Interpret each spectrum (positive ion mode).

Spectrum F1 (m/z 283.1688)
{"peak_list": [[93.0700, 148, "C7H9+"], [95.0855, 155, "C7H11+"], [107.0854, 111, "C8H11+"], [119.0855, 159, "C9H11+"], [131.0855, 897, "C10H11+"], [132.0889, 110], [181.1012, 200, "C14H13+"], [195.1167, 140, "C15H15+ (loss of C4H8O2)"], [209.1329, 115, "C16H17+ (loss of C3H6O2)"], [222.1404, 302, "C17H18+•"], [237.1640, 743, "C18H21+ (loss of CH2O2)"], [238.1671, 159], [268.1454, 124, "C18H20O2+•"], [283.1689, 999, "C19H23O2+ (precursor)"]]}
-> Ion formula C19H23O2+; adduct and structure open. It comes off at 3.6 min.

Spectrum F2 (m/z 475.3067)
{"peak_list": [[81.0701, 773, "C6H9+"], [85.0649, 489, "C5H9O+"], [93.0699, 544, "C7H9+"], [95.0855, 999, "C7H11+"], [107.0855, 872, "C8H11+"], [109.1012, 964, "C8H13+"], [119.0856, 476, "C9H11+"], [121.1012, 788], [133.1011, 474], [147.1169, 466, "C11H15+"], [159.1169, 478, "C12H15+"], [439.2783, 500], [453.2165, 592], [457.2931, 484, "C28H41O5+ (loss of H2O)"]]}
-> Formula only (level 4): ion C28H43O6+; adduct uncertain. It comes off at 3.7 min.

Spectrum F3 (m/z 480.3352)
{"peak_list": [[81.0700, 370, "C6H9+"], [95.0855, 385, "C7H11+"], [107.0855, 355, "C8H11+"], [109.1012, 405, "C8H13+"], [119.0855, 257, "C9H11+"], [121.1011, 318], [140.0681, 252], [145.1011, 285, "C11H13+"], [159.1168, 267, "C12H15+"], [381.2786, 303, "C26H37O2+ (loss of CH9NO4)"], [391.2614, 263, "C27H35O2+ (loss of H11NO4)"], [409.2712, 724, "C27H37O3+ (loss of H9NO3)"], [427.2825, 999, "C27H39O4+ (loss of 2 H2O + NH3)"], [445.2934, 751, "C27H41O5+ (loss of H2O + NH3)"]]}
-> C27H46NO6+; most likely C27H42O6 as [M+NH4]+. No structure assigned. It comes off at 3.8 min.

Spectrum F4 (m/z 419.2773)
{"peak_list": [[71.0858, 320, "C5H11+"], [81.0701, 389, "C6H9+"], [95.0856, 453, "C7H11+"], [107.0856, 280, "C8H11+"], [109.1012, 348, "C8H13+"], [119.0856, 273, "C9H11+"], [121.1013, 269], [341.2475, 406, "C23H33O2+ (loss of C2H6O3)"], [355.2635, 561, "C24H35O2+ (loss of CH2O2 + H2O)"], [365.2475, 488, "C25H33O2+ (loss of 3 H2O)"], [383.2580, 999, "C25H35O3+ (loss of 2 H2O)"], [384.2617, 299], [401.2686, 524, "C25H37O4+ (loss of H2O)"], [419.2798, 362, "C25H39O5+ (precursor)"]]}
-> C25H39O5+; most likely C25H38O5 as [M+H]+. No structure assigned. It comes off at 4.0 min.

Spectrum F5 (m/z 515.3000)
{"peak_list": [[81.0700, 42, "C6H9+"], [95.0855, 46, "C7H11+"], [105.0335, 113, "C7H5O+"], [107.0492, 420, "C7H7O+"], [107.0855, 47, "C8H11+"], [109.1012, 51, "C8H13+"], [121.1013, 44], [149.0962, 42, "C10H13O+"], [213.0908, 81, "C14H13O2+"], [355.1880, 46, "C22H27O4+"], [484.2424, 43], [497.2864, 209, "C30H41O6+ (loss of H2O)"], [498.2906, 77], [515.2968, 999, "C30H43O7+ (precursor)"]]}
-> Best ion formula, uncertain: C30H43O7+. It comes off at 4.1 min.

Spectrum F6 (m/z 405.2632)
{"peak_list": [[81.0701, 222, "C6H9+"], [93.0699, 193, "C7H9+"], [95.0856, 232, "C7H11+"], [107.0856, 219, "C8H11+"], [109.1012, 731, "C8H13+"], [121.1012, 197], [159.1170, 209, "C12H15+"], [245.1534, 246, "C16H21O2+"], [351.2320, 466, "C24H31O2+ (loss of 3 H2O)"], [369.2421, 675, "C24H33O3+ (loss of 2 H2O)"], [370.2457, 179], [387.2523, 999, "C24H35O4+ (loss of H2O)"], [388.2559, 249], [405.2635, 563, "C24H37O5+ (precursor)"]]}
-> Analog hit: Muricholic acid | CC(CCC(=O)O)C1CCC2C3C(O)C(O)C4CC(O)CCC4(C)C3CCC12C | [M+H-2H2O]+ | delta +31.9898 | +O2. (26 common, 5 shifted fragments) Ion formula C24H37O5+. The link is tentative. It comes off at 4.1 min.

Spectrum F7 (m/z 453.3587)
{"peak_list": [[81.0700, 343], [85.0649, 676], [95.0855, 318], [107.0854, 366, "C8H11+"], [109.1012, 450, "C8H13+"], [121.1011, 364], [125.0961, 953], [147.1167, 300, "C11H15+"], [159.1168, 319, "C12H15+"], [253.1948, 416], [283.2414, 455], [381.3156, 999, "C27H41O+ (loss of H8O4)"], [382.3188, 304], [399.3268, 426, "C27H43O2+ (loss of 3 H2O)"]]}
-> Tentative: 5beta-Bufol (C27H48O5, [M+H]+), CC(CCCC(C)(O)CO)C1CCC2C3C(O)CC4CC(O)CCC4(C)C3CC(O)C12C, or a close isomer. Could also be CC(CO)C(O)CCC(C)C1CCC2C3C(O)CC4CC(O)CCC4(C)C3CC(O)C12C. Belongs to Lipids and lipid-like molecules / Steroids and steroid derivatives. It comes off at 4.2 min.

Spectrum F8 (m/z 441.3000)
{"peak_list": [[69.0702, 422, "C5H9+"], [81.0701, 736, "C6H9+"], [95.0855, 830, "C7H11+"], [107.0857, 679, "C8H11+"], [109.1012, 999, "C8H13+"], [121.1012, 608], [133.1011, 434], [135.1171, 387, "C10H15+"], [147.1169, 429, "C11H15+"], [149.0963, 395], [159.1170, 561, "C12H15+"], [299.2004, 506], [405.2773, 425, "C28H37O2+ (loss of 2 H2O)"], [423.2848, 610]]}
-> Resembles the [M+H-H2O]+ spectrum of Asiatic Acid (CC1CCC2(C(=O)O)CCC3(C)C(=CCC4C5(C)CC(O)C(O)C(C)(CO)C5CCC43C)C2C1C, m/z 471.3469); the precursor differs by -C2H6. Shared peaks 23, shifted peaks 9. That gives C28H41O4+. Treat the relationship as a lead only. It comes off at 4.2 min.

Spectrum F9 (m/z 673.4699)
{"peak_list": [[81.0701, 128, "C6H9+"], [109.1012, 189, "C8H13+"], [133.1011, 128], [135.1168, 130, "C10H15+"], [147.1168, 191, "C11H15+"], [149.1326, 192, "C11H17+"], [179.1067, 146, "C11H15O2+"], [193.1223, 420, "C12H17O2+"], [255.2106, 479, "C19H27+"], [273.2210, 999, "C19H29O+"], [274.2245, 194], [291.2313, 539, "C19H31O2+"], [301.2155, 591, "C20H29O2+"], [319.2264, 276, "C20H31O3+"]]}
-> Ion formula C40H65O8+; adduct and structure open. It comes off at 4.2 min.

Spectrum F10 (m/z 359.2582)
{"peak_list": [[81.0700, 213], [95.0855, 278, "C7H11+"], [107.0855, 189, "C8H11+"], [109.1012, 184, "C8H13+"], [133.1012, 297], [145.1011, 319, "C11H13+"], [147.1168, 364, "C11H15+"], [159.1169, 297, "C12H15+"], [185.1324, 236, "C14H17+"], [199.1481, 344, "C15H19+"], [213.1637, 180, "C16H21+"], [341.2475, 999, "C23H33O2+ (loss of H2O)"], [342.2512, 274], [359.2586, 322, "C23H35O3+ (precursor)"]]}
-> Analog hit: Hyodeoxycholic acid | CC(CCC(=O)O)C1CCC2C3CC(O)C4CC(O)CCC4(C)C3CCC12C | [M+H-H2O]+ | delta -16.0313 | -CH4. (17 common, 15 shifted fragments) That gives C23H35O3+. The formula is firmer than the structure. It comes off at 4.3 min.

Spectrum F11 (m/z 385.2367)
{"peak_list": [[95.0856, 124, "C7H11+"], [97.0649, 81], [109.1012, 83], [145.1013, 85, "C11H13+"], [171.1169, 103, "C13H15+"], [173.0962, 126, "C12H13O+"], [201.1273, 114, "C14H17O+"], [227.1436, 83, "C16H19O+"], [321.2210, 153, "C23H29O+ (loss of CH2O2 + H2O)"], [339.2322, 124, "C23H31O2+ (loss of CH2O2)"], [349.2164, 162, "C24H29O2+ (loss of 2 H2O)"], [367.2262, 554, "C24H31O3+ (loss of H2O)"], [368.2295, 159], [385.2368, 999, "C24H33O4+ (precursor)"]]}
-> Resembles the [M+H-2H2O]+ spectrum of 3-alpha-7-beta-12-keto (CC(CCC(=O)O)C1CCC2C3C(O)CC4CC(O)CCC4(C)C3CC(=O)C12C, m/z 371.2581); the precursor differs by +O -H2. (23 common, 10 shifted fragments) Ion formula C24H33O4+. The formula is firmer than the structure. It comes off at 4.3 min.

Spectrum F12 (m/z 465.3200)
{"peak_list": [[81.0701, 408, "C6H9+"], [95.0856, 404, "C7H11+"], [107.0856, 394, "C8H11+"], [109.1012, 353, "C8H13+"], [119.0855, 242, "C9H11+"], [121.1011, 361], [147.1169, 271, "C11H15+"], [159.1170, 295, "C12H15+"], [187.1482, 328, "C14H19+"], [393.2782, 286, "C27H37O2+ (loss of H8O4)"], [411.2889, 999, "C27H39O3+ (loss of 3 H2O)"], [412.2923, 316], [429.2992, 917, "C27H41O4+ (loss of 2 H2O)"], [430.3034, 385]]}
-> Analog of Gymnemagenin (CC1(C)CC2C3=CCC4C5(C)CCC(O)C(C)(CO)C5CCC4(C)C3(C)CC(O)C2(CO)C(O)C1O); mass difference -42.0470, -C3H6. (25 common, 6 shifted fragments) Formula C27H44O6, [M+H]+. The scaffold is a hypothesis. It comes off at 4.4 min.

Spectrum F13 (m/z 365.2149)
{"peak_list": [[95.0855, 484, "C7H11+"], [107.0856, 320, "C8H11+"], [121.1013, 330], [145.1012, 412, "C11H13+"], [147.1168, 303, "C11H15+"], [193.1221, 281, "C12H17O2+"], [229.1951, 350, "C17H25+"], [253.1950, 460, "C19H25+"], [275.2001, 582, "C18H27O2+ (loss of C3H6OS)"], [299.2000, 419, "C20H27O2+ (loss of CH6OS)"], [303.1946, 478, "C19H27O3+ (loss of C2H6S)"], [319.2089, 805, "C20H31OS+ (loss of CH2O2)"], [347.2044, 401, "C21H31O2S+ (loss of H2O)"], [365.2161, 999, "C21H33O3S+ (precursor)"]]}
-> Formula only (level 4): ion C21H33O3S+; adduct uncertain. It comes off at 4.4 min.

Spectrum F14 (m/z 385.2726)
{"peak_list": [[81.0701, 236], [95.0855, 292, "C7H11+"], [109.1012, 213, "C8H13+"], [145.1012, 269, "C11H13+"], [157.1012, 226, "C12H13+"], [159.1170, 257, "C12H15+"], [171.1169, 405, "C13H15+"], [173.1325, 398, "C13H17+"], [185.1326, 206, "C14H17+"], [266.2025, 216], [285.1846, 280, "C19H25O2+"], [367.2633, 999, "C25H35O2+ (loss of H2O)"], [368.2669, 324], [385.2741, 885, "C25H37O3+ (precursor)"]]}
-> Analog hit: a known compound | CC(CCC(=O)O)C1CCC2C3C(O)C(C)C4CC(O)CCC4(C)C3CC(O)C12C | [M+H-2H2O]+ | delta -2.0157 | -H2. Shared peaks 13, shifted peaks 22. That gives C25H37O3+. Treat the relationship as a lead only. It comes off at 4.4 min.

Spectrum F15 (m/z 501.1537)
{"peak_list": [[107.0491, 999, "C7H7O+"], [151.0389, 92, "C8H7O3+"], [165.0182, 79, "C8H5O4+"], [177.0181, 95, "C9H5O4+"], [195.0287, 281, "C9H7O5+"], [255.0648, 77, "C15H11O4+"], [259.0598, 87, "C14H11O5+"], [271.0597, 140, "C15H11O5+"], [289.0700, 83, "C15H13O6+"], [301.0699, 118, "C16H13O6+"], [313.0698, 283, "C17H13O6+"], [395.1125, 203, "C22H19O7+"], [407.1125, 270, "C23H19O7+ (loss of C6H6O)"], [408.1157, 70]]}
-> C29H25O8+; most likely C29H24O8 as [M+H]+. No structure assigned. Class: Diarylheptanoids. It comes off at 4.6 min.
Structure candidates for C29H24O8 [M+H]+, most likely first: 13% gericudranin D, O=C1c2c(O)c(Cc3ccc(O)cc3)c(O)c(Cc3ccc(O)cc3)c2OC(c2ccc(O)cc2)C1O | 87% something else

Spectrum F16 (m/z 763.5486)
{"peak_list": [[81.0700, 59, "C6H9+"], [105.0699, 106, "C8H9+"], [133.1012, 67], [145.1011, 64, "C11H13+"], [147.1167, 42, "C11H15+"], [159.1170, 184, "C12H15+"], [161.1326, 47, "C12H17+"], [199.1477, 42, "C15H19+"], [319.2421, 43, "C24H31+"], [337.2516, 83, "C24H33O+"], [355.2633, 437, "C24H35O2+"], [356.2664, 107], [373.2739, 999, "C24H37O3+"], [374.2772, 242]]}
-> Level 4: C48H74O7 | [M+H]+. It comes off at 4.6 min.

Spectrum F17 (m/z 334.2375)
{"peak_list": [[81.0701, 107, "C6H9+"], [107.0855, 122, "C8H11+"], [109.1013, 174, "C8H13+"], [133.1011, 105], [145.1012, 126, "C11H13+"], [147.1167, 248, "C11H15+"], [189.1273, 633, "C13H17O+"], [190.1306, 109], [253.1948, 539, "C19H25+ (loss of CH7NO3)"], [271.2053, 999, "C19H27O+ (loss of CH5NO2)"], [272.2085, 191], [289.2156, 139, "C19H29O2+ (loss of CH3NO)"], [299.2000, 446, "C20H27O2+ (loss of H2O + NH3)"], [334.2393, 264, "C20H32NO3+ (precursor)"]]}
-> C20H32NO3+; most likely C20H28O3 as [M+NH4]+. No structure assigned. It comes off at 4.6 min.
Structure candidates for C20H28O3 [M+NH4]+, most likely first: 18% CC(C)(O)c1ccc2c(c1)CCC1C(C)(C(=O)O)CCCC21C | 6% Majusanic acid E, CC(CO)c1ccc2c(c1)CCC1C(C)(C(=O)O)CCCC21C | 76% something else

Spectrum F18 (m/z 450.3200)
{"peak_list": [[69.0702, 400, "C5H9+"], [81.0701, 799, "C6H9+"], [93.0699, 469, "C7H9+"], [95.0856, 999, "C7H11+"], [107.0856, 633, "C8H11+"], [109.1012, 839, "C8H13+"], [119.0856, 419, "C9H11+"], [121.1012, 619], [133.1012, 525], [135.1167, 458, "C10H15+"], [145.1012, 439, "C11H13+"], [147.1168, 440, "C11H15+"], [159.1169, 445, "C12H15+"], [397.3116, 802]]}
-> Ion formula C26H44NO5+; adduct and structure open. It comes off at 4.7 min.

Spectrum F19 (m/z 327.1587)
{"peak_list": [[81.0701, 169, "C6H9+"], [95.0856, 129, "C7H11+"], [98.9842, 164], [121.1012, 114], [239.1069, 242, "C16H15O2+ (loss of C4H8O2)"], [261.1482, 782, "C16H21O3+ (loss of C4H2O)"], [262.1518, 149], [281.1531, 579, "C19H21O2+ (loss of CH2O2)"], [282.1569, 122], [283.1686, 156, "C19H23O2+ (loss of CO2)"], [299.1635, 999, "C19H23O3+ (loss of CO)"], [300.1671, 251], [311.2023, 107], [327.1590, 669, "C20H23O4+ (precursor)"]]}
-> Best ion formula, uncertain: C20H23O4+. It comes off at 4.7 min.

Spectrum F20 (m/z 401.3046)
{"peak_list": [[81.0700, 528, "C6H9+"], [85.0649, 410, "C5H9O+"], [95.0855, 607, "C7H11+"], [107.0855, 462, "C8H11+"], [109.1012, 502, "C8H13+"], [121.1011, 438], [135.1167, 490, "C10H15+"], [147.1168, 535, "C11H15+"], [149.0962, 482, "C10H13O+"], [149.1326, 456, "C11H17+"], [165.0910, 615, "C10H13O2+"], [189.1638, 416, "C14H21+"], [383.2943, 999, "C26H39O2+ (loss of H2O)"], [401.3051, 732, "C26H41O3+ (precursor)"]]}
-> Ion formula C26H41O3+; adduct and structure open. Class: Steroids and steroid derivatives. It comes off at 4.8 min.

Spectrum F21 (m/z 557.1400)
{"peak_list": [[70.0655, 48], [81.0700, 31], [109.1011, 38], [165.0183, 582, "C8H5O4+"], [166.0213, 38], [183.0288, 594, "C8H7O5+"], [184.0323, 42], [191.0338, 42, "C10H7O4+"], [285.0753, 999, "C16H13O5+"], [286.0787, 171]]}
-> Ion formula C31H25O10+; adduct and structure open. It comes off at 4.8 min.

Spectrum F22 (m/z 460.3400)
{"peak_list": [[69.0338, 37], [81.0700, 49, "C6H9+"], [95.0855, 61, "C7H11+"], [107.0855, 76, "C8H11+"], [109.1012, 54, "C8H13+"], [119.0855, 999, "C9H11+"], [120.0888, 98], [121.1012, 37], [135.0804, 248, "C9H11O+"], [149.0961, 175, "C10H13O+"], [415.2113, 38], [442.3317, 321, "C28H44NO3+ (loss of H2O)"], [443.3350, 110], [460.3437, 103, "C28H46NO4+ (precursor)"]]}
-> Ion formula C28H46NO4+; adduct and structure open. It comes off at 4.8 min.

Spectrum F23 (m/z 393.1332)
{"peak_list": [[107.0491, 196, "C7H7O+"], [147.0440, 80, "C9H7O2+"], [167.0338, 97, "C8H7O4+"], [179.0339, 999, "C9H7O4+"], [180.0372, 85], [197.0444, 528, "C9H9O5+"], [198.0477, 51], [205.0495, 63, "C11H9O4+"], [287.0909, 704, "C16H15O5+"], [288.0943, 118], [299.0907, 975, "C17H15O5+ (loss of C6H6O)"], [300.0941, 189]]}
-> Ion formula C23H21O6+; adduct and structure open. Class: Diarylheptanoids. It comes off at 4.9 min.

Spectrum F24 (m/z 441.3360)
{"peak_list": [[69.0702, 171, "C5H9+"], [81.0701, 324, "C6H9+"], [95.0855, 364, "C7H11+"], [107.0855, 191, "C8H11+"], [109.1012, 402, "C8H13+"], [121.1012, 206], [123.1168, 207, "C9H15+"], [135.1167, 146, "C10H15+"], [149.0962, 999, "C10H13O+"], [159.1169, 174, "C12H15+"], [165.0911, 199], [299.2581, 212], [423.3248, 165], [441.3384, 243, "C29H45O3+ (precursor)"]]}
-> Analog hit: Trametenolic acid | CC(C)=CCCC(C(=O)O)C1CCC2(C)C3=C(CCC12C)C1(C)CCC(O)C(C)(C)C1CC3 | [M+H-H2O]+ | delta +1.9793 | +O -CH2. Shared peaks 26, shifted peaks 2. That gives C29H45O3+. Treat the relationship as a lead only. It comes off at 4.9 min.

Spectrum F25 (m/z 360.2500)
{"peak_list": [[81.0701, 425, "C6H9+"], [95.0855, 272, "C7H11+"], [109.1012, 299, "C8H13+"], [121.1012, 255], [139.1117, 396, "C9H15O+"], [147.1168, 255, "C11H15+"], [149.1326, 418, "C11H17+"], [177.0911, 293, "C11H13O2+"], [199.1481, 270, "C15H19+"], [255.2105, 730, "C19H27+"], [273.2209, 999, "C19H29O+ (loss of C3H5NO2)"], [289.2158, 243, "C19H29O2+ (loss of C3H5NO)"], [301.2155, 604, "C20H29O2+ (loss of C2H5NO)"], [319.2263, 361, "C20H31O3+ (loss of C2H3N)"]]}
-> Ion formula C22H34NO3+; adduct and structure open. It comes off at 4.9 min.

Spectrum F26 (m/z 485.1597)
{"peak_list": [[107.0491, 535, "C7H7O+"], [121.0648, 229, "C8H9O+"], [165.0182, 318, "C8H5O4+"], [177.0182, 354, "C9H5O4+"], [183.0288, 241, "C8H7O5+"], [195.0288, 999, "C9H7O5+"], [253.0492, 155, "C15H9O4+"], [271.0598, 441, "C15H11O5+"], [273.0753, 205, "C15H13O5+"], [285.0752, 544, "C16H13O5+"], [297.0751, 878, "C17H13O5+"], [379.1176, 539, "C22H19O6+"], [391.1177, 850, "C23H19O6+ (loss of C6H6O)"], [392.1211, 218]]}
-> C29H25O7+; most likely C29H24O7 as [M+H]+. No structure assigned. Class: Diarylheptanoids. It comes off at 5.0 min.

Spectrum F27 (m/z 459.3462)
{"peak_list": [[69.0702, 239, "C5H9+"], [81.0701, 365, "C6H9+"], [95.0856, 458, "C7H11+"], [107.0855, 321, "C8H11+"], [109.1012, 519, "C8H13+"], [119.0855, 260, "C9H11+"], [121.1012, 340], [123.1168, 296, "C9H15+"], [133.1012, 229], [135.1167, 259, "C10H15+"], [147.1169, 219, "C11H15+"], [149.0962, 999, "C10H13O+"], [165.0910, 224], [459.3444, 249, "C29H47O4+ (precursor)"]]}
-> Level 3: related to the [M+H-H2O]+ ion of Obeticholic acid, CCC1C(O)C2C3CCC(C(C)CCC(=O)O)C3(C)CCC2C2(C)CCC(O)CC12, with +C3H4O (+56.0262 Da). 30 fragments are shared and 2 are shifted. That gives C29H47O4+. The formula is firmer than the structure. It comes off at 5.0 min.

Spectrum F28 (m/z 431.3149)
{"peak_list": [[81.0700, 191, "C6H9+"], [95.0855, 323, "C7H11+"], [107.0855, 156, "C8H11+"], [109.1012, 217, "C8H13+"], [119.0855, 129, "C9H11+"], [121.1011, 120], [135.1167, 116, "C10H15+"], [147.1168, 116, "C11H15+"], [149.1326, 115, "C11H17+"], [175.1118, 204, "C12H15O+"], [395.2934, 163, "C27H39O2+ (loss of 2 H2O)"], [413.3053, 376, "C27H41O3+ (loss of H2O)"], [414.3088, 134], [431.3154, 999, "C27H43O4+ (precursor)"]]}
-> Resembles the [M+H-H2O]+ spectrum of ChenoDeoxyCholic acid (CC(CCC(=O)O)C1CCC2C3C(O)CC4CC(O)CCC4(C)C3CCC12C, m/z 375.2894); the precursor differs by +C3H4O. (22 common, 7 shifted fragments) That gives C27H43O4+. The scaffold is a hypothesis. It comes off at 5.0 min.

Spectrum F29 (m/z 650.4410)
{"peak_list": [[81.0700, 360, "C6H9+"], [109.1011, 386, "C8H13+"], [149.0961, 369, "C10H13O+"], [173.1325, 346, "C13H17+"], [211.1483, 359, "C16H19+"], [251.1797, 369, "C19H23+"], [253.1948, 748, "C19H25+"], [269.1896, 409, "C19H25O+"], [271.2050, 538, "C19H27O+"], [299.1997, 999, "C20H27O2+"], [315.1951, 588, "C20H27O3+"], [317.2108, 527, "C20H29O3+"], [333.2043, 384, "C20H29O4+"], [335.2179, 365]]}
-> Ion formula C40H60NO6+; adduct and structure open. It comes off at 5.1 min.

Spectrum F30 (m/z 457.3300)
{"peak_list": [[69.0702, 353, "C5H9+"], [81.0700, 584, "C6H9+"], [93.0699, 300, "C7H9+"], [95.0855, 657, "C7H11+"], [107.0855, 463, "C8H11+"], [109.1012, 713, "C8H13+"], [119.0856, 290, "C9H11+"], [121.1012, 430], [123.1168, 404, "C9H15+"], [133.1011, 300], [135.1168, 336, "C10H15+"], [147.1168, 288, "C11H15+"], [149.0962, 999, "C10H13O+"], [457.3316, 673, "C29H45O4+ (precursor)"]]}
-> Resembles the [M+H]+ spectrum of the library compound (CC(=CCCC(C)C1CCC2(C)C3=CCC4C(C)(C)C(=O)CCC4(C)C3CCC12C)C(=O)O, m/z 455.3520); the precursor differs by +O -CH2. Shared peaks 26, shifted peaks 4. Likely C29H44O4, observed as [M+H]+. Treat the relationship as a lead only. It comes off at 5.1 min.

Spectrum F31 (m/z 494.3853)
{"peak_list": [[81.0701, 317, "C6H9+"], [95.0856, 487, "C7H11+"], [107.0856, 217, "C8H11+"], [109.1013, 518, "C8H13+"], [123.1169, 390, "C9H15+"], [149.0962, 254, "C10H13O+"], [151.1119, 213, "C10H15O+"], [169.1225, 347, "C10H17O2+"], [253.1950, 409, "C19H25+"], [255.2107, 719, "C19H27+"], [273.2211, 214, "C19H29O+"], [423.3257, 999, "C29H43O2+ (loss of H9NO3)"], [424.3292, 357], [441.3365, 622, "C29H45O3+ (loss of 2 H2O + NH3)"]]}
-> C29H52NO5+; most likely C29H48O5 as [M+NH4]+. No structure assigned. It comes off at 5.2 min.
Structure candidates for C29H48O5 [M+NH4]+, most likely first: 10% CC(C)C1CC(=O)OC(C(C)C2CCC3C4C(O)C(O)C5CC(O)CCC5(C)C4CCC23C)C1 | 90% something else

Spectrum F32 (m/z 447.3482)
{"peak_list": [[69.0703, 275, "C5H9+"], [81.0701, 436, "C6H9+"], [95.0856, 580, "C7H11+"], [107.0857, 420, "C8H11+"], [109.1013, 449, "C8H13+"], [119.0856, 250, "C9H11+"], [121.1013, 378], [123.1170, 242, "C9H15+"], [135.1169, 232, "C10H15+"], [149.0963, 999, "C10H13O+"], [173.1327, 384, "C13H17+"], [189.1275, 775, "C13H17O+"], [395.2947, 457, "C27H39O2+ (loss of CH8O2)"], [413.3056, 563, "C27H41O3+ (loss of CH6O)"]]}
-> Best ion formula, uncertain: C28H47O4+. It comes off at 5.2 min.

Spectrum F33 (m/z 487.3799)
{"peak_list": [[69.0703, 43, "C5H9+"], [81.0701, 66, "C6H9+"], [95.0856, 66, "C7H11+"], [107.0857, 67, "C8H11+"], [109.1013, 124, "C8H13+"], [119.0857, 42, "C9H11+"], [121.1012, 63], [123.1168, 46, "C9H15+"], [133.1012, 44], [135.1169, 50, "C10H15+"], [147.1167, 42, "C11H15+"], [149.0963, 53, "C10H13O+"], [187.1120, 53], [487.3756, 999, "C31H51O4+ (precursor)"]]}
-> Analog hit: alisol A 24-acetate | CC(=O)OC(C(O)CC(C)C1=C2CC(O)C3C4(C)CCC(=O)C(C)(C)C4CCC3(C)C2(C)CC1)C(C)(C)O | [M+H-H2O]+ | delta -27.9949 | -CO. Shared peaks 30, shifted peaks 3. Ion formula C31H51O4+. The formula is firmer than the structure. It comes off at 5.3 min.

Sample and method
Source: Rattus norvegicus
MS platform: Q Exactive
Material: feces
Dataset: ONR RatStudy
